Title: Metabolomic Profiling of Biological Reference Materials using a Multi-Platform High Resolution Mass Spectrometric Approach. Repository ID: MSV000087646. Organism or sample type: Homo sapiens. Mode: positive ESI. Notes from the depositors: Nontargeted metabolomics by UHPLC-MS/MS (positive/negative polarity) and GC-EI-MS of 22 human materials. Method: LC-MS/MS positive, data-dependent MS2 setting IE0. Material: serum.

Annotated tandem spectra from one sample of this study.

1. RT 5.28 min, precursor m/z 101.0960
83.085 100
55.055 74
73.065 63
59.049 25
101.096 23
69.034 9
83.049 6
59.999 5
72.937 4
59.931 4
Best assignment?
Likely formula C6H12O ([M+H]+, ion C6H13O+).
Annotated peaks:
55.055 = C4H7+ loss of C2H6O
59.049 = C3H7O+ loss of C3H6
73.065 = C4H9O+ loss of C2H4
83.085 = C6H11+ loss of H2O
101.096 = C6H13O+ (precursor)

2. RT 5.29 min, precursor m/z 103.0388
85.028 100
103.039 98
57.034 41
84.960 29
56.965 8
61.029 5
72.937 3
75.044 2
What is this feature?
Likely formula C4H6O3 ([M+H]+, ion C4H7O3+).
Ranked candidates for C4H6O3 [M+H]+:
Acetoacetic acid, CC(=O)CC(=O)O: 9%
O=C1CC(O)CO1: 6%
3,4-dihydroxybut-3-en-2-one, CC(=O)C(O)=CO: 5%
not listed: 80%
Annotated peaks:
57.034 = C3H5O+ loss of CH2O2
61.029 = C2H5O2+ loss of C2H2O
85.028 = C4H5O2+ loss of H2O
103.039 = C4H7O3+ (precursor)

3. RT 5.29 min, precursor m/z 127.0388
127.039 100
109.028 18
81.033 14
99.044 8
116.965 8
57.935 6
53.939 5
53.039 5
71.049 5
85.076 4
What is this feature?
Composition C6H7O3+; not identified further.
Annotated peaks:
53.039 = C4H5+ loss of C2H2O3
71.049 = C4H7O+ loss of C2O2
81.033 = C5H5O+ loss of CH2O2
99.044 = C5H7O2+ loss of CO
109.028 = C6H5O2+ loss of H2O
127.039 = C6H7O3+ (precursor)

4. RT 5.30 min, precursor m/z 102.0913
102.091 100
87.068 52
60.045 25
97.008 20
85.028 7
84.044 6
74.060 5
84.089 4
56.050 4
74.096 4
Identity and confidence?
Composition C5H12NO+; not identified further.
Annotated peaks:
56.050 = C3H6N+ loss of C2H6O
60.045 = C2H6NO+ loss of C3H6
74.060 = C3H8NO+ loss of C2H4
74.096 = C4H12N+ loss of CO
102.091 = C5H12NO+ (precursor)

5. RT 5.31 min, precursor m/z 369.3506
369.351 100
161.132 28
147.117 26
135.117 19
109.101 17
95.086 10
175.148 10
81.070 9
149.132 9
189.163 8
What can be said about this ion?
Composition C27H45+; not identified further. Class: Steroids and steroid derivatives.
Annotated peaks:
81.070 = C6H9+
95.086 = C7H11+
109.101 = C8H13+
135.117 = C10H15+
147.117 = C11H15+
149.132 = C11H17+
161.132 = C12H17+
175.148 = C13H19+ loss of C14H26
189.163 = C14H21+ loss of C13H24
369.351 = C27H45+ (precursor)

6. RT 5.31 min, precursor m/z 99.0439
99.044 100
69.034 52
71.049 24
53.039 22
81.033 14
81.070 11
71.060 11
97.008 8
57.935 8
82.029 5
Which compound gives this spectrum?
Composition C5H7O2+; not identified further.
Ranked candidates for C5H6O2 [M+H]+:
Furfuryl alcohol, OCc1ccco1: 6%
2-oxopent-3-enal, CC=CC(=O)C=O: 6%
2H-pyran-5-one, O=C1C=CCOC1: 3%
not listed: 85%
Annotated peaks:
53.039 = C4H5+ loss of CH2O2
69.034 = C4H5O+ loss of CH2O
71.049 = C4H7O+ loss of CO
81.033 = C5H5O+ loss of H2O
99.044 = C5H7O2+ (precursor)

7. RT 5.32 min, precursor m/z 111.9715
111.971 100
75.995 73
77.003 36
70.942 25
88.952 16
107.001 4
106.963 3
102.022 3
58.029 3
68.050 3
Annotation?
No confident match or formula.

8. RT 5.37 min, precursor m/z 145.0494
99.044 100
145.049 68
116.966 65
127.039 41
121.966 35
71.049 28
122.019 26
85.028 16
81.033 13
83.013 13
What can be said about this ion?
Composition C6H9O4+; not identified further.
Annotated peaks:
71.049 = C4H7O+ loss of C2H2O3
81.033 = C5H5O+ loss of CH2O2 + H2O
83.013 = C4H3O2+ loss of C2H6O2
85.028 = C4H5O2+ loss of C2H4O2
99.044 = C5H7O2+ loss of CH2O2
127.039 = C6H7O3+ loss of H2O
145.049 = C6H9O4+ (precursor)
